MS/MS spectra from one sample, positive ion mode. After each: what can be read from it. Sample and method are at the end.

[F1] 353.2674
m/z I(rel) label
95.0865 98 C7H11+
135.1160 57 C10H15+
149.1282 60
159.1155 78 C12H15+
163.1471 101 C12H19+
173.1338 63 C13H17+
177.1644 56 C13H21+
233.2189 71
243.2079 181
261.2198 999 C18H29O+
262.2226 138
335.2588 90 C21H35O3+
351.2076 92
353.2659 521 C21H37O4+ (precursor)
Ion C21H37O4+, likely [M+H]+ of C21H36O4; structure open. Eluted at 5.5 min.

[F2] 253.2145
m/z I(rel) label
97.1009 205 C7H13+
109.1006 249 C8H13+
111.1197 197
135.1155 106 C10H15+
151.1124 102 C10H15O+
151.1490 100 C11H19+
161.1347 236
165.1298 154
179.1457 126
197.1564 97
217.1940 487 C16H25+
235.2059 999 C16H27O+
236.2065 100
253.2158 493 C16H29O2+ (precursor)
Ion formula C16H29O2+; adduct and structure open. Eluted at 5.6 min.

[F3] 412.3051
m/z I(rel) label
102.0519 114
105.0727 59
116.0709 999 C5H10NO2+
121.0854 59 C5H13O3+
130.0533 617
131.0116 106
131.0455 56
148.0612 924 C5H10NO4+
231.0805 135
265.2521 144 C18H33O+
394.2897 74
395.2975 144
410.3352 83
412.3039 680 C23H42NO5+ (precursor)
Ion C23H42NO5+, likely [M+H]+ of C23H41NO5; structure open. Likely class: Carboxylic acids and derivatives. Eluted at 6.7 min.

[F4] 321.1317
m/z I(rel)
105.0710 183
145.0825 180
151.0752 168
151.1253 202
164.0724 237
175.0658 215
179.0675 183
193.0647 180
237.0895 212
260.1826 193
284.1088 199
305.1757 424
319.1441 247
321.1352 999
Not annotated. Eluted at 3.6 min.

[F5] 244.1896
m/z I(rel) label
198.1854 978 C12H24NO+
199.1880 114
244.1893 999 C13H26NO3+ (precursor)
Ion C13H26NO3+, likely [M+H]+ of C13H25NO3; structure open. Likely class: Carboxylic acids and derivatives. Eluted at 3.1 min.

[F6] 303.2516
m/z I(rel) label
95.0857 109 C7H11+
109.1017 102 C8H13+
123.1168 42 C9H15+
211.2057 968 C14H27O+
212.2063 72
229.2194 65
285.1866 66
285.2398 999 C17H33O3+
286.2470 234
303.2476 58
MG 14:0, C17H34O4, [M+H]+ (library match). Eluted at 6.5 min.

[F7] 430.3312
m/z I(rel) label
120.0556 81
120.0814 462 C8H10N+
166.0469 81
166.0858 999 C9H12NO2+
167.0915 103
303.2475 52
384.3277 68 C26H42NO+
395.3141 41
413.3080 46 C27H41O3+
428.3466 83
430.3310 406 C27H44NO3+ (precursor)
Ion C27H44NO3+, likely [M+H]+ of C27H43NO3; structure open. Eluted at 7.7 min.

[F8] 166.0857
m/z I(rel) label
107.0480 59 C7H7O+
120.0825 293 C8H10N+
121.0781 28
137.0955 48
138.8924 28
143.9967 21
147.0446 91
149.0597 69 C9H9O2+
149.0958 148
152.0983 22
166.0871 999 C9H12NO2+ (precursor)
Ion C9H12NO2+, likely [M+H]+ of C9H11NO2; structure open. Eluted at 0.8 min.
Structure candidates for C9H11NO2 [M+H]+, most likely first: 0.34 Phenylalanine, NC(Cc1ccccc1)C(=O)O | 0.66 none of these

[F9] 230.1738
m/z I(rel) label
166.1523 51
184.1683 974 C11H22NO+
185.1493 48
185.1727 156
230.1731 999 C12H24NO3+ (precursor)
Ion C12H24NO3+, likely [M+H]+ of C12H23NO3; structure open. Eluted at 2.7 min.
Structure candidates for C12H23NO3 [M+H]+, most likely first: 0.14 1-heptyl-4-hydroxypyrrolidine-2-carboxylic acid, CCCCCCCN1CC(O)CC1C(=O)O | 0.86 none of these

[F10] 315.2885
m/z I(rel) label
95.0867 74 C7H11+
97.1030 58 C7H13+
109.1003 43 C8H13+
111.1173 43 C8H15+
123.1174 46 C9H15+
149.0611 145
221.2276 58 C16H29+
239.2364 999 C16H31O+
240.2395 195
297.2776 510 C19H37O2+
298.2817 82
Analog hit: Ceratodictyol | CCCCCCCCCCC(O)C=CCCCOCC(O)CO | [M+H]+ | delta -15.9949 | -O. Likely C19H38O3, observed as [M+H]+. Reads as one oxygen fewer (a deoxy form). The link is tentative. Eluted at 7.9 min.

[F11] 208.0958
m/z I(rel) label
76.0401 300 C2H6NO2+
77.0422 33
105.0686 439 C8H9+ (*CCc1ccccc1)
106.0719 51
133.0657 218 C9H9O+ (*C(=O)CCc1ccccc1)
134.0729 35
141.0576 18
167.0752 22
189.0893 33
190.0760 43
191.0896 20
191.1414 29
208.0968 999 C11H14NO3+ (precursor)
[M+H]+ of C11H13NO3: Phenylpropionylglycine, O=C(O)CNC(=O)CCc1ccccc1. Likely class: Carboxylic acids and derivatives. Eluted at 2.8 min.
Structure candidates for C11H13NO3 [M+H]+, most likely first: 0.93 Phenylpropionylglycine, O=C(O)CNC(=O)CCc1ccccc1 | 0.07 none of these

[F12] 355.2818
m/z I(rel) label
95.0866 89 C7H11+
109.1000 51 C8H13+
165.1598 56
179.1840 53
245.2242 284 C18H29+
246.2286 50
263.1916 58
263.2351 444 C18H31O+
264.2341 112
281.2428 45
337.2714 171 C21H37O3+
338.2810 46
339.2827 225
355.2803 999 C21H39O4+ (precursor)
Ion formula C21H39O4+; adduct and structure open. Eluted at 7.0 min.

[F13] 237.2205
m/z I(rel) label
93.0706 34 C7H9+
97.0935 32
107.0861 28 C8H11+
109.1033 44
121.0993 32
123.1183 27 C9H15+
137.1326 25 C10H17+
139.1111 33 C9H15O+
149.1309 49 C11H17+
163.0750 72
163.1455 31
219.2096 195 C16H27+
220.2129 40
237.2189 999 C16H29O+ (precursor)
Ion formula C16H29O+; adduct and structure open. Eluted at 7.1 min.
Structure candidates for C16H28O [M+H]+, most likely first: 0.21 Ambroxide, CC1(C)CCCC2(C)C1CCC1(C)OCCC12 | 0.79 none of these

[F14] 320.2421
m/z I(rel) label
89.0250 174 C3H5O3+
145.0856 999 C7H13O3+
146.0360 46
146.0882 97
151.0999 65
201.1507 274
202.1562 83
219.1608 41 C11H23O4+
229.1467 74
247.1499 115
248.1591 50
303.2137 606 C16H31O5+
304.1845 47
304.2168 160
Ion formula C16H34NO5+; adduct and structure open. Eluted at 6.7 min.

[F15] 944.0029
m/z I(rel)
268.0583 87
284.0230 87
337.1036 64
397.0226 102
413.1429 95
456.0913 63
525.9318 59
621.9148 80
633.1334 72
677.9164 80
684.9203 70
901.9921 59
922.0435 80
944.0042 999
No annotation. Eluted at 1.6 min.

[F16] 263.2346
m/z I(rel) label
93.0702 35 C7H9+
95.0857 97 C7H11+
97.1040 33
109.0996 100 C8H13+
119.0808 31
123.1178 83 C9H15+
133.1017 34 C10H13+
135.1069 25
137.1344 24 C10H17+
161.1320 42 C12H17+
175.1430 29
245.2242 222 C18H29+
246.2294 55
263.2358 999 C18H31O+ (precursor)
Ion formula C18H31O+; adduct and structure open. Likely class: Fatty Acyls. Eluted at 7.5 min.

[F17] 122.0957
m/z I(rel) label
95.0816 153
104.0643 107
105.0366 216
105.0690 999 C8H9+
Ion formula C8H12N+; adduct and structure open. Eluted at 0.9 min.

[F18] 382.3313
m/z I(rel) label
97.0986 64
100.0763 452 C5H10NO+
118.0867 999 C5H12NO2+
135.1189 58
266.2581 103
273.2539 80
291.2632 281
336.3169 98
364.3210 136 C23H42NO2+
366.3211 69
380.2512 65
380.2841 181
380.3200 67
382.3280 683 C23H44NO3+ (precursor)
Ion C23H44NO3+, likely [M+H]+ of C23H43NO3; structure open. Eluted at 7.5 min.

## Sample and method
Organism: Homo sapiens
Instrument: maXis
Preparation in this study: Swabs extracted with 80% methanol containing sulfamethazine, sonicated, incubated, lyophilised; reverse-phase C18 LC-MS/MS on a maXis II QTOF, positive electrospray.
Sample: treatment: decomposition of donor body outdoors; clinical group: deceased; method: reverse phase C18, positive ESI, maXis II; extract: 80% methanol; material: skin swab
Data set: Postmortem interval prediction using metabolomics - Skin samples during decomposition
